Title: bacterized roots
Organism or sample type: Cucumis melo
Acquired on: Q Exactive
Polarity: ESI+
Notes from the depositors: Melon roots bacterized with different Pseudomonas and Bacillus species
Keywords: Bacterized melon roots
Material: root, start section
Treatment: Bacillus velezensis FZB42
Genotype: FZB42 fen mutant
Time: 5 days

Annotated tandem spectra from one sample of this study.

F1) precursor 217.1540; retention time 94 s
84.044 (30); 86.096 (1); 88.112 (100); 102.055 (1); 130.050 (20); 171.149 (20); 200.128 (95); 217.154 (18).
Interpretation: Likely formula C10H20N2O3 ([M+H]+, ion C10H21N2O3+). Likely class: Carboxylic acids and derivatives.
Ranked candidates for C10H20N2O3 [M+H]+: 2-amino-5-oxo-5-(pentylamino)pentanoic acid, CCCCCNC(=O)CCC(N)C(=O)O 0.17 | CC(C)CCNC(=O)CCC(N)C(=O)O (in silico) 0.08 | 2-amino-5-(2-methylbutylamino)-5-oxopentanoic acid, CCC(C)CNC(=O)CCC(N)C(=O)O (in silico) 0.05 | not listed 0.70
Peak formulas, by exact mass: m/z 84.044 C4H6NO+ (loss of C6H15NO2) | m/z 88.112 C5H14N+ (loss of C5H7NO3) | m/z 130.050 C5H8NO3+ (loss of C5H13N) | m/z 171.149 C9H19N2O+ (loss of CH2O2) | m/z 200.128 C10H18NO3+ (loss of NH3) | m/z 217.154 C10H21N2O3+ (precursor)

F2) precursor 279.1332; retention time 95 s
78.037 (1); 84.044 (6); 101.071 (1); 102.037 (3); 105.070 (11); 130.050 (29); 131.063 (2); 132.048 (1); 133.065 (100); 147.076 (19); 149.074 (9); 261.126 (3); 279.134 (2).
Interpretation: Likely formula C14H18N2O4 ([M+H]+, ion C14H19N2O4+). Likely class: Carboxylic acids and derivatives.
Ranked candidates for C14H18N2O4 [M+H]+: NC(=O)CCC(NCC=Cc1ccc(O)cc1)C(=O)O (in silico) 0.08 | NC(CCC(=O)NC1CCOc2ccccc21)C(=O)O (in silico) 0.05 | not listed 0.87
Peak formulas, by exact mass: m/z 84.044 C4H6NO+ (loss of C10H13NO3) | m/z 105.070 C8H9+ (loss of C6H10N2O4) | m/z 130.050 C5H8NO3+ (loss of C9H11NO) | m/z 133.065 C9H9O+ (loss of C5H10N2O3) | m/z 147.076 C5H11N2O3+ (loss of C9H8O) | m/z 279.134 C14H19N2O4+ (precursor)

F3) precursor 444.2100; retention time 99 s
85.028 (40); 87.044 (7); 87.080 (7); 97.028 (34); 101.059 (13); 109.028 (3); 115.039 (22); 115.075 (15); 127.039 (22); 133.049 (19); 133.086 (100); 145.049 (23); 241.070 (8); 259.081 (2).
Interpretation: Likely formula C17H30O12 ([M+NH4]+, ion C17H34NO12+). Likely class: Fatty Acyls.
Peak formulas, by exact mass: m/z 85.028 C4H5O2+ | m/z 87.044 C4H7O2+ | m/z 87.080 C5H11O+ | m/z 97.028 C5H5O2+ | m/z 101.059 C5H9O2+ | m/z 115.039 C5H7O3+ | m/z 115.075 C6H11O2+ | m/z 127.039 C6H7O3+ | m/z 133.049 C5H9O4+ | m/z 133.086 C6H13O3+ | m/z 145.049 C6H9O4+ | m/z 241.070 C11H13O6+

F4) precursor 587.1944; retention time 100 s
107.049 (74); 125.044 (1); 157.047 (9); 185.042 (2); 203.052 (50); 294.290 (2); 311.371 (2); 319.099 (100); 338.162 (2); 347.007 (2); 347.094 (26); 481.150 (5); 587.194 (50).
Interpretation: Likely formula C24H36O15 ([M+Na]+, ion C24H36NaO15+). Likely class: Fatty Acyls.
Ranked candidates for C24H36O15 [M+Na]+: CC(C)(OC1OC(CO)C(O)C(O)C1O)C(O)C(=O)OCc1ccc(OC2OC(CO)C(O)C(O)C2O)cc1 0.45 | CC(C)(O)C(OC1OC(CO)C(O)C(O)C1O)C(=O)OCc1ccc(OC2OC(CO)C(O)C(O)C2O)cc1 (in silico) 0.03 | not listed 0.52
Peak formulas, by exact mass: m/z 107.049 C7H7O+ | m/z 157.047 C5H10NaO4+ | m/z 203.052 C6H12NaO6+ | m/z 319.099 C11H20NaO9+ | m/z 347.094 C12H20NaO10+ | m/z 481.150 C17H30NaO14+ (loss of C7H6O) | m/z 587.194 C24H36NaO15+ (precursor)

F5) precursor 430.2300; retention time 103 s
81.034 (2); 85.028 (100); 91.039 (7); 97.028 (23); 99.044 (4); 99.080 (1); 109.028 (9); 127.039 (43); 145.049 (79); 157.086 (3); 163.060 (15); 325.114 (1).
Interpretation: Likely formula C17H32O11 ([M+NH4]+, ion C17H36NO11+). Likely class: Fatty Acyls.
Ranked candidates for C17H32O11 [M+NH4]+: CCCCCOC1OC(CO)C(OC2OC(CO)C(O)C(O)C2O)C(O)C1O 0.07 | CCCC(C)OC1OC(COC2OC(CO)C(O)C(O)C2O)C(O)C(O)C1O 0.04 | Isopentyl gentiobioside, CC(C)CCOC1OC(COC2OC(CO)C(O)C(O)C2O)C(O)C(O)C1O 0.03 | not listed 0.86
Peak formulas, by exact mass: m/z 85.028 C4H5O2+ | m/z 91.039 C3H7O3+ | m/z 97.028 C5H5O2+ | m/z 99.044 C5H7O2+ | m/z 109.028 C6H5O2+ | m/z 127.039 C6H7O3+ | m/z 145.049 C6H9O4+ | m/z 163.060 C6H11O5+

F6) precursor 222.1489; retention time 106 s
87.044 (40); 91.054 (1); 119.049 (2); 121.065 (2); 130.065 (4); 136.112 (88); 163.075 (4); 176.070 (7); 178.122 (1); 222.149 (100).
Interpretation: Composition C13H20NO2+; not identified further.
Peak formulas, by exact mass: m/z 87.044 C4H7O2+ (loss of C9H13N) | m/z 136.112 C9H14N+ (loss of C4H6O2) | m/z 163.075 C10H11O2+ (loss of C3H9N) | m/z 222.149 C13H20NO2+ (precursor)

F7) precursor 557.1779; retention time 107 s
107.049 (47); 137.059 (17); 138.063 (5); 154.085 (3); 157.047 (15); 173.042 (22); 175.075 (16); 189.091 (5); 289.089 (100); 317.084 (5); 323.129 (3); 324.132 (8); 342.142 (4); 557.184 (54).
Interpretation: Unknown.

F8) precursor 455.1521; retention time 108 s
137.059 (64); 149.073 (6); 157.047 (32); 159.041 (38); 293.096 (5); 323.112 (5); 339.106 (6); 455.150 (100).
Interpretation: Likely formula C19H28O11 ([M+Na]+, ion C19H28NaO11+).
Peak formulas, by exact mass: m/z 137.059 C8H9O2+ | m/z 157.047 C5H10NaO4+ | m/z 159.041 C8H8NaO2+ | m/z 323.112 C16H19O7+ (loss of C3H9NaO4) | m/z 455.150 C19H28NaO11+ (precursor)

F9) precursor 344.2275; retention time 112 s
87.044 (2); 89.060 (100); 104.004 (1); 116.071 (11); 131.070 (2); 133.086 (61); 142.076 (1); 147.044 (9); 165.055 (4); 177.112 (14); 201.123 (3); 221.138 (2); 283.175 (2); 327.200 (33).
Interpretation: heptaethylene glycol, OCCOCCOCCOCCOCCOCCOCCO; C14H30O8, [M+NH4]+. No standard was run. Likely class: Organooxygen compounds.
Ranked candidates for C14H30O8 [M+NH4]+: heptaethylene glycol, OCCOCCOCCOCCOCCOCCOCCO 0.95 | not listed 0.05
Peak formulas, by exact mass: m/z 89.060 C4H9O2+ | m/z 133.086 C6H13O3+ | m/z 147.044 C9H7O2+ (loss of C5H27NO6) | m/z 177.112 C8H17O4+ (loss of C6H17NO4) | m/z 327.200 C14H31O8+ (loss of NH3)

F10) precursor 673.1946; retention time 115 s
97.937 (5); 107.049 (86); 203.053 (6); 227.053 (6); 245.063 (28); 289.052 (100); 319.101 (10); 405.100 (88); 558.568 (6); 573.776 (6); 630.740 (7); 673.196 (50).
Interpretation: Likely formula C27H38O18 ([M+Na]+, ion C27H38NaO18+).
Peak formulas, by exact mass: m/z 107.049 C7H7O+ | m/z 227.053 C8H12NaO6+ | m/z 245.063 C8H14NaO7+ | m/z 289.052 C9H14NaO9+ | m/z 673.196 C27H38NaO18+ (precursor)

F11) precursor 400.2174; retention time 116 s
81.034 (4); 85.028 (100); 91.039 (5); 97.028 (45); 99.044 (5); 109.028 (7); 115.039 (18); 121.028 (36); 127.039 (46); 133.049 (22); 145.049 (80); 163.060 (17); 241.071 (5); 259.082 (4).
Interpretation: Likely formula C16H30O10 ([M+NH4]+, ion C16H34NO10+). Likely class: Fatty Acyls.
Ranked candidates for C16H30O10 [M+NH4]+: CC(C)CCOC1OC(COC2OCC(O)C(O)C2O)C(O)C(O)C1O 0.13 | CCCCCOC1OC(COC2OCC(O)C(O)C2O)C(O)C(O)C1O (in silico) 0.07 | not listed 0.80
Peak formulas, by exact mass: m/z 81.034 C5H5O+ | m/z 85.028 C4H5O2+ | m/z 91.039 C3H7O3+ | m/z 97.028 C5H5O2+ | m/z 99.044 C5H7O2+ | m/z 109.028 C6H5O2+ | m/z 115.039 C5H7O3+ | m/z 121.028 C7H5O2+ | m/z 127.039 C6H7O3+ | m/z 133.049 C5H9O4+ | m/z 145.049 C6H9O4+ | m/z 163.060 C6H11O5+

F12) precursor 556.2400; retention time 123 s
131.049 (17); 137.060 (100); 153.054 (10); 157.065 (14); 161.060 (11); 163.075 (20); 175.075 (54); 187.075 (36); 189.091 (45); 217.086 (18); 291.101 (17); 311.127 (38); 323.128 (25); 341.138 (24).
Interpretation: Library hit: COc1cc(C(O)C2COC(c3ccc(OC4OC(CO)C(O)C(O)C4O)c(OC)c3)C2CO)ccc1O; C26H34O12; [M+NH4]+. Regioisomers cannot be ruled out by MS2. Class: Lignans, neolignans and related compounds / Lignan glycosides.
Peak formulas, by exact mass: m/z 137.060 C8H9O2+ | m/z 153.054 C8H9O3+ | m/z 157.065 C11H9O+ | m/z 163.075 C10H11O2+ | m/z 175.075 C11H11O2+ | m/z 187.075 C12H11O2+ | m/z 189.091 C12H13O2+ | m/z 217.086 C13H13O3+ | m/z 291.101 C19H15O3+

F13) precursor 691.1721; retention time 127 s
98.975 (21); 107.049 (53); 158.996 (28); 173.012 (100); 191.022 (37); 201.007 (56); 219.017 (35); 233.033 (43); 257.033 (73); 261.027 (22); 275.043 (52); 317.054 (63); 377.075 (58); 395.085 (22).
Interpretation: No confident match or formula.

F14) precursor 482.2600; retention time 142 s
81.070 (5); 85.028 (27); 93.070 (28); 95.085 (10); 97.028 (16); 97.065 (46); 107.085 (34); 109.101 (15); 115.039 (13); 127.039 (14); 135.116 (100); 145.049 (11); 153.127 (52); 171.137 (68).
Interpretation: Likely formula C21H36O11 ([M+NH4]+, ion C21H40NO11+).
Peak formulas, by exact mass: m/z 81.070 C6H9+ | m/z 85.028 C4H5O2+ | m/z 93.070 C7H9+ | m/z 95.085 C7H11+ | m/z 97.028 C5H5O2+ | m/z 97.065 C6H9O+ | m/z 107.085 C8H11+ | m/z 109.101 C8H13+ | m/z 115.039 C5H7O3+ | m/z 127.039 C6H7O3+ | m/z 135.116 C10H15+ | m/z 145.049 C6H9O4+ | m/z 153.127 C10H17O+ | m/z 171.137 C10H19O2+

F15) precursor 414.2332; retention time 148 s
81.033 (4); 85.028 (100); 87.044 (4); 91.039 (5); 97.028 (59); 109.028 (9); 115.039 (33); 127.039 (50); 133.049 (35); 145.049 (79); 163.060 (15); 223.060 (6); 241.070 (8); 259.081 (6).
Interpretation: Likely formula C17H32O10 ([M+NH4]+, ion C17H36NO10+). Likely class: Fatty Acyls.
Ranked candidates for C17H32O10 [M+NH4]+: hexyl 6-O-pentopyranosylhexopyranoside, CCCCCCOC1OC(COC2OCC(O)C(O)C2O)C(O)C(O)C1O 0.42 | 1-Hexanol arabinosylglucoside, CCCCCCOC1OC(COC2OC(CO)C(O)C2O)C(O)C(O)C1O 0.09 | not listed 0.49
Peak formulas, by exact mass: m/z 85.028 C4H5O2+ | m/z 91.039 C3H7O3+ | m/z 97.028 C5H5O2+ | m/z 109.028 C6H5O2+ | m/z 115.039 C5H7O3+ | m/z 127.039 C6H7O3+ | m/z 133.049 C5H9O4+ | m/z 145.049 C6H9O4+ | m/z 163.060 C6H11O5+ | m/z 223.060 C11H11O5+ (loss of C6H25NO5)

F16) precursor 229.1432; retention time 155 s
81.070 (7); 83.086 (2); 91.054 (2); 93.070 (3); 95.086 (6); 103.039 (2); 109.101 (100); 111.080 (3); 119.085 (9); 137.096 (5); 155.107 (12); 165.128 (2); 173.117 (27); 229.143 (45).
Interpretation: Composition C12H21O4+; not identified further.
Peak formulas, by exact mass: m/z 81.070 C6H9+ (loss of C6H12O4) | m/z 95.086 C7H11+ (loss of C5H10O4) | m/z 109.101 C8H13+ (loss of C4H8O4) | m/z 119.085 C9H11+ (loss of C3H10O4) | m/z 137.096 C9H13O+ (loss of C3H8O3) | m/z 155.107 C9H15O2+ (loss of C3H6O2) | m/z 173.117 C9H17O3+ (loss of C3H4O) | m/z 229.143 C12H21O4+ (precursor)

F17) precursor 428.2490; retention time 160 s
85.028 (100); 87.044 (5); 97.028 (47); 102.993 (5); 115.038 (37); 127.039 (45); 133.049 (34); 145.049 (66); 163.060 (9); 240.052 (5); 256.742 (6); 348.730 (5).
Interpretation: Likely formula C18H34O10 ([M+NH4]+, ion C18H38NO10+). Likely class: Fatty Acyls.
Peak formulas, by exact mass: m/z 85.028 C4H5O2+ | m/z 87.044 C4H7O2+ | m/z 97.028 C5H5O2+ | m/z 115.038 C5H7O3+ | m/z 127.039 C6H7O3+ | m/z 133.049 C5H9O4+ | m/z 145.049 C6H9O4+ | m/z 163.060 C6H11O5+

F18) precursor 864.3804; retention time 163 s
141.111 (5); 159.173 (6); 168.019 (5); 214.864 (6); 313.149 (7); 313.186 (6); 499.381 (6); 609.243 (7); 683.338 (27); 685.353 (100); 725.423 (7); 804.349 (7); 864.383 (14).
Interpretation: No confident match or formula.

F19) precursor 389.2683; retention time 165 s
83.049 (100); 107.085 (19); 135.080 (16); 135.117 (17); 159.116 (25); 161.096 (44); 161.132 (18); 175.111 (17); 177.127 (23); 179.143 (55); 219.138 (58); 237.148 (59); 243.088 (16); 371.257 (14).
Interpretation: Composition C24H37O4+; not identified further.
Peak formulas, by exact mass: m/z 83.049 C5H7O+ | m/z 107.085 C8H11+ | m/z 135.080 C9H11O+ | m/z 135.117 C10H15+ | m/z 159.116 C12H15+ | m/z 161.096 C11H13O+ | m/z 161.132 C12H17+ | m/z 175.111 C12H15O+ | m/z 177.127 C12H17O+ | m/z 179.143 C12H19O+ | m/z 219.138 C14H19O2+ (loss of C10H18O2) | m/z 237.148 C14H21O3+ (loss of C10H16O) | m/z 371.257 C24H35O3+ (loss of H2O)

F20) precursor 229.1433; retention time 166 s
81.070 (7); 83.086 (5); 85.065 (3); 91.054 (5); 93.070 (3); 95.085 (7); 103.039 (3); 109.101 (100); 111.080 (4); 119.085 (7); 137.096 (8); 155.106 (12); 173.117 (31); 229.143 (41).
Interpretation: Composition C12H21O4+; not identified further.
Peak formulas, by exact mass: m/z 81.070 C6H9+ (loss of C6H12O4) | m/z 83.086 C6H11+ (loss of C6H10O4) | m/z 91.054 C7H7+ (loss of C5H14O4) | m/z 95.085 C7H11+ (loss of C5H10O4) | m/z 109.101 C8H13+ (loss of C4H8O4) | m/z 111.080 C7H11O+ (loss of C5H10O3) | m/z 119.085 C9H11+ (loss of C3H10O4) | m/z 137.096 C9H13O+ (loss of C3H8O3) | m/z 155.106 C9H15O2+ (loss of C3H6O2) | m/z 173.117 C9H17O3+ (loss of C3H4O) | m/z 229.143 C12H21O4+ (precursor)

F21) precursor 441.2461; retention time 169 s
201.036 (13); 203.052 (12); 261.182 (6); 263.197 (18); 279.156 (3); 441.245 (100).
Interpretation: Likely formula C21H38O8 ([M+Na]+, ion C21H38NaO8+).
Peak formulas, by exact mass: m/z 201.036 C6H10NaO6+ | m/z 203.052 C6H12NaO6+ | m/z 261.182 C15H26NaO2+ (loss of C6H12O6) | m/z 263.197 C15H28NaO2+ (loss of C6H10O6) | m/z 279.156 C14H24NaO4+ (loss of C7H14O4) | m/z 441.245 C21H38NaO8+ (precursor)

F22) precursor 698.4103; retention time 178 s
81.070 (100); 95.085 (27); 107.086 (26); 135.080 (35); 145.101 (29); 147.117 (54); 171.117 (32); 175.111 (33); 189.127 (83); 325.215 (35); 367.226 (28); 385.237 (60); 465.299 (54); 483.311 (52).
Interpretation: Likely formula C36H56O12 ([M+NH4]+, ion C36H60NO12+). Likely class: Steroids and steroid derivatives.
Ranked candidates for C36H56O12 [M+NH4]+: CC(=CC1CC(C)(O)C2C(CC3(C)C4C(O)C=C5C(CC(OC6OC(CO)C(O)C(O)C6O)C(O)C5(C)C)C4(C)C(=O)CC23C)O1)CO 0.07 | CC(C)(O)C=CC(O)C(C)(O)C1C(O)CC2(C)C3CC=C4C(CC(OC5OC(CO)C(O)C(O)C5O)C(=O)C4(C)C)C3(C)C(=O)CC12C (in silico) 0.06 | not listed 0.87
Peak formulas, by exact mass: m/z 81.070 C6H9+ | m/z 95.085 C7H11+ | m/z 107.086 C8H11+ | m/z 135.080 C9H11O+ | m/z 145.101 C11H13+ | m/z 147.117 C11H15+ | m/z 171.117 C13H15+ | m/z 175.111 C12H15O+ | m/z 189.127 C13H17O+ | m/z 325.215 C22H29O2+ | m/z 367.226 C24H31O3+ | m/z 385.237 C24H33O4+

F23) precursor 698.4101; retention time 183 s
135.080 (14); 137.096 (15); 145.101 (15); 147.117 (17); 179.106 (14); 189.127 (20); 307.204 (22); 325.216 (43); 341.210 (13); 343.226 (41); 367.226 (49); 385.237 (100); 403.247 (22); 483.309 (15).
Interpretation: Likely formula C36H56O12 ([M+NH4]+, ion C36H60NO12+). Likely class: Steroids and steroid derivatives.
Ranked candidates for C36H56O12 [M+NH4]+: CC(C)(O)C=CC(O)C(C)(O)C1C(O)CC2(C)C3CC=C4C(CC(OC5OC(CO)C(O)C(O)C5O)C(=O)C4(C)C)C3(C)C(=O)CC12C (in silico) 0.11 | CC1(C)C(=O)C(OC2OC(CO)C(O)C(O)C2O)CC2C1=CCC1C2(C)C(=O)CC2(C)C(C3(C)OC(C(C)(C)O)CC3O)C(O)CC12C 0.06 | CC(=CC1CC(C)(O)C2C(CC3(C)C4C(O)C=C5C(CC(OC6OC(CO)C(O)C(O)C6O)C(O)C5(C)C)C4(C)C(=O)CC23C)O1)CO 0.04 | not listed 0.79
Peak formulas, by exact mass: m/z 135.080 C9H11O+ | m/z 137.096 C9H13O+ | m/z 145.101 C11H13+ | m/z 147.117 C11H15+ | m/z 179.106 C11H15O2+ | m/z 189.127 C13H17O+ | m/z 307.204 C22H27O+ | m/z 325.216 C22H29O2+ | m/z 341.210 C22H29O3+ | m/z 343.226 C22H31O3+ | m/z 367.226 C24H31O3+ | m/z 385.237 C24H33O4+ | m/z 403.247 C24H35O5+

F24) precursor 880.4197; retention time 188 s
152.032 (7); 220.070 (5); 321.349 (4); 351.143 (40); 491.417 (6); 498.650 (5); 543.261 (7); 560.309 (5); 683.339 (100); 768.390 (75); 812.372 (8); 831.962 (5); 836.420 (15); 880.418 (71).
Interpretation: Unassigned.

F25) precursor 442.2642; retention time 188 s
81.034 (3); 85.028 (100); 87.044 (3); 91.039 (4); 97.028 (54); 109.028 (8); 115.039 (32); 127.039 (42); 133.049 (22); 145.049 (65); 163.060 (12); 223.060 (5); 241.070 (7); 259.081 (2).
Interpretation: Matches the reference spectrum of 2-octoxy-6-[[(2S,3R,4S,5R)-3,4,5-trihydroxyoxan-2-yl]oxymethyl]oxane-3,4,5-triol. Formula C19H36O10, ion [M+NH4]+, structure CCCCCCCCOC1OC(COC2OCC(O)C(O)C2O)C(O)C(O)C1O. Stereochemistry is not determined. (Fatty Acyls).
Peak formulas, by exact mass: m/z 81.034 C5H5O+ | m/z 85.028 C4H5O2+ | m/z 87.044 C4H7O2+ | m/z 91.039 C3H7O3+ | m/z 97.028 C5H5O2+ | m/z 109.028 C6H5O2+ | m/z 115.039 C5H7O3+ | m/z 127.039 C6H7O3+ | m/z 133.049 C5H9O4+ | m/z 145.049 C6H9O4+ | m/z 163.060 C6H11O5+ | m/z 223.060 C11H11O5+ | m/z 241.070 C11H13O6+

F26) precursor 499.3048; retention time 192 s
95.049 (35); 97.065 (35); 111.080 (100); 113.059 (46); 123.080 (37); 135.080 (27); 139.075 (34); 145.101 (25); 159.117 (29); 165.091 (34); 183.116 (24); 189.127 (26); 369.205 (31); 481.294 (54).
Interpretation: Composition C30H43O6+; not identified further. Likely class: Steroids and steroid derivatives.
Peak formulas, by exact mass: m/z 95.049 C6H7O+ | m/z 97.065 C6H9O+ | m/z 111.080 C7H11O+ | m/z 113.059 C6H9O2+ | m/z 123.080 C8H11O+ | m/z 135.080 C9H11O+ | m/z 139.075 C8H11O2+ | m/z 145.101 C11H13+ | m/z 159.117 C12H15+ | m/z 165.091 C10H13O2+ | m/z 183.116 C14H15+ | m/z 189.127 C13H17O+ | m/z 369.205 C23H29O4+ (loss of C7H14O2) | m/z 481.294 C30H41O5+ (loss of H2O)

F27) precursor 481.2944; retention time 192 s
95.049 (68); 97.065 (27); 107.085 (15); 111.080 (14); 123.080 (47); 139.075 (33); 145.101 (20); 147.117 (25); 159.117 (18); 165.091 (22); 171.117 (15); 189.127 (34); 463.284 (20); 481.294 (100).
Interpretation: Composition C30H41O5+; not identified further. Likely class: Steroids and steroid derivatives. Possibly formed in the source.
Peak formulas, by exact mass: m/z 95.049 C6H7O+ | m/z 97.065 C6H9O+ | m/z 107.085 C8H11+ | m/z 111.080 C7H11O+ | m/z 123.080 C8H11O+ | m/z 139.075 C8H11O2+ | m/z 145.101 C11H13+ | m/z 147.117 C11H15+ | m/z 159.117 C12H15+ | m/z 165.091 C10H13O2+ | m/z 171.117 C13H15+ | m/z 189.127 C13H17O+ | m/z 463.284 C30H39O4+ (loss of H2O) | m/z 481.294 C30H41O5+ (precursor)

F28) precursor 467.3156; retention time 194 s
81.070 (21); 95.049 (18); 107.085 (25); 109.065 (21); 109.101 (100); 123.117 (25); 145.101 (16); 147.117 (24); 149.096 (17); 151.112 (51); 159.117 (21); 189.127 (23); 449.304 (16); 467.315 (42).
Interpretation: Composition C30H43O4+; not identified further. Possibly formed in the source.
Peak formulas, by exact mass: m/z 81.070 C6H9+ | m/z 95.049 C6H7O+ | m/z 107.085 C8H11+ | m/z 109.065 C7H9O+ | m/z 109.101 C8H13+ | m/z 123.117 C9H15+ | m/z 145.101 C11H13+ | m/z 147.117 C11H15+ | m/z 149.096 C10H13O+ | m/z 151.112 C10H15O+ | m/z 159.117 C12H15+ | m/z 189.127 C13H17O+ | m/z 449.304 C30H41O3+ (loss of H2O) | m/z 467.315 C30H43O4+ (precursor)

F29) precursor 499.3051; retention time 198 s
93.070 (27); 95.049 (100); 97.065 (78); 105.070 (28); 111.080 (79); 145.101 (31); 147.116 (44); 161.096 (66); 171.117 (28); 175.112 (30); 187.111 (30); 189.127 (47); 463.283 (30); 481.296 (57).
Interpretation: Composition C30H43O6+; not identified further. Likely class: Steroids and steroid derivatives. Possibly formed in the source.
Peak formulas, by exact mass: m/z 93.070 C7H9+ | m/z 95.049 C6H7O+ | m/z 97.065 C6H9O+ | m/z 105.070 C8H9+ | m/z 111.080 C7H11O+ | m/z 145.101 C11H13+ | m/z 147.116 C11H15+ | m/z 161.096 C11H13O+ | m/z 171.117 C13H15+ | m/z 175.112 C12H15O+ | m/z 187.111 C13H15O+ | m/z 189.127 C13H17O+ | m/z 463.283 C30H39O4+ (loss of 2 H2O) | m/z 481.296 C30H41O5+ (loss of H2O)

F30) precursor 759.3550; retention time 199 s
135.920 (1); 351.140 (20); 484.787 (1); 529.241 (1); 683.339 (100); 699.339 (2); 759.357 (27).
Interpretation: Likely formula C38H56O14 ([M+Na]+, ion C38H56NaO14+). Likely class: Steroids and steroid derivatives.
Ranked candidates for C38H56O14 [M+Na]+: CC(=O)OC(C)(C)C=CC(=O)C(C)(O)C1C(O)CC2(C)C3CC=C4C(CC(OC5OC(CO)C(O)C(O)C5O)C(=O)C4(C)C)C3(CO)C(=O)CC12C 0.06 | CC(C)(C=CC(=O)C(C)(O)C1C(O)CC2(C)C3CC=C4C(CC(OC5OC(CO)C(O)C(O)C5O)C(=O)C4(C)C)C3(C)C(=O)CC12C)OC(=O)CO (in silico) 0.04 | not listed 0.90
Peak formulas, by exact mass: m/z 351.140 C16H24NaO7+ | m/z 759.357 C38H56NaO14+ (precursor)

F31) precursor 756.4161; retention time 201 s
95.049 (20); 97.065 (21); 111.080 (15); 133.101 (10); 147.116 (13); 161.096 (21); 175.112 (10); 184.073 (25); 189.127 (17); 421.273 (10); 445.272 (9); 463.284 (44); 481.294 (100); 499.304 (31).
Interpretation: Level 3: related to the [M+NH4]+ ion of Cucurbitacin B 2-O-beta-D-glucoside, CC(=O)OC(C)(C)C=CC(=O)C(C)(O)C1C(O)CC2(C)C3CC=C4C(CC(OC5OC(CO)C(O)C(O)C5O)C(=O)C4(C)C)C3(C)C(=O)CC12C, with +H2O (+18.0106 Da). 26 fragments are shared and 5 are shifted. That gives C38H62NO14+. The link is tentative.
Peak formulas, by exact mass: m/z 95.049 C6H7O+ | m/z 97.065 C6H9O+ | m/z 111.080 C7H11O+ | m/z 133.101 C10H13+ | m/z 147.116 C11H15+ | m/z 161.096 C11H13O+ | m/z 175.112 C12H15O+ | m/z 189.127 C13H17O+ | m/z 499.304 C30H43O6+

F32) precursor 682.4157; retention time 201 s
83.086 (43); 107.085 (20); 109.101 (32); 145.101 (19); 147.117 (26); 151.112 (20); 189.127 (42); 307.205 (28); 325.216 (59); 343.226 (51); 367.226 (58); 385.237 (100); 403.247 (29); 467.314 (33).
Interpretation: Likely formula C36H56O11 ([M+NH4]+, ion C36H60NO11+). Likely class: Steroids and steroid derivatives.
Peak formulas, by exact mass: m/z 83.086 C6H11+ | m/z 107.085 C8H11+ | m/z 109.101 C8H13+ | m/z 145.101 C11H13+ | m/z 147.117 C11H15+ | m/z 151.112 C10H15O+ | m/z 189.127 C13H17O+ | m/z 307.205 C22H27O+ | m/z 325.216 C22H29O2+ | m/z 343.226 C22H31O3+ | m/z 367.226 C24H31O3+ | m/z 385.237 C24H33O4+ | m/z 403.247 C24H35O5+

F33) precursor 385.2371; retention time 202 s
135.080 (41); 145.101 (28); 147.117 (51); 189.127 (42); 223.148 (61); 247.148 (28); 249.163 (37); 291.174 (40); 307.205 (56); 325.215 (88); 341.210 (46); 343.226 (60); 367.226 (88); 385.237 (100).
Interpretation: Composition C24H33O4+; not identified further. Likely class: Steroids and steroid derivatives.
Peak formulas, by exact mass: m/z 135.080 C9H11O+ | m/z 145.101 C11H13+ | m/z 147.117 C11H15+ | m/z 189.127 C13H17O+ (loss of C11H16O3) | m/z 223.148 C17H19+ (loss of C7H14O4) | m/z 249.163 C19H21+ (loss of C5H12O4) | m/z 291.174 C21H23O+ (loss of C3H10O3) | m/z 307.205 C22H27O+ (loss of C2H6O3) | m/z 325.215 C22H29O2+ (loss of C2H4O2) | m/z 341.210 C22H29O3+ (loss of C2H4O) | m/z 343.226 C22H31O3+ (loss of C2H2O) | m/z 367.226 C24H31O3+ (loss of H2O) | m/z 385.237 C24H33O4+ (precursor)
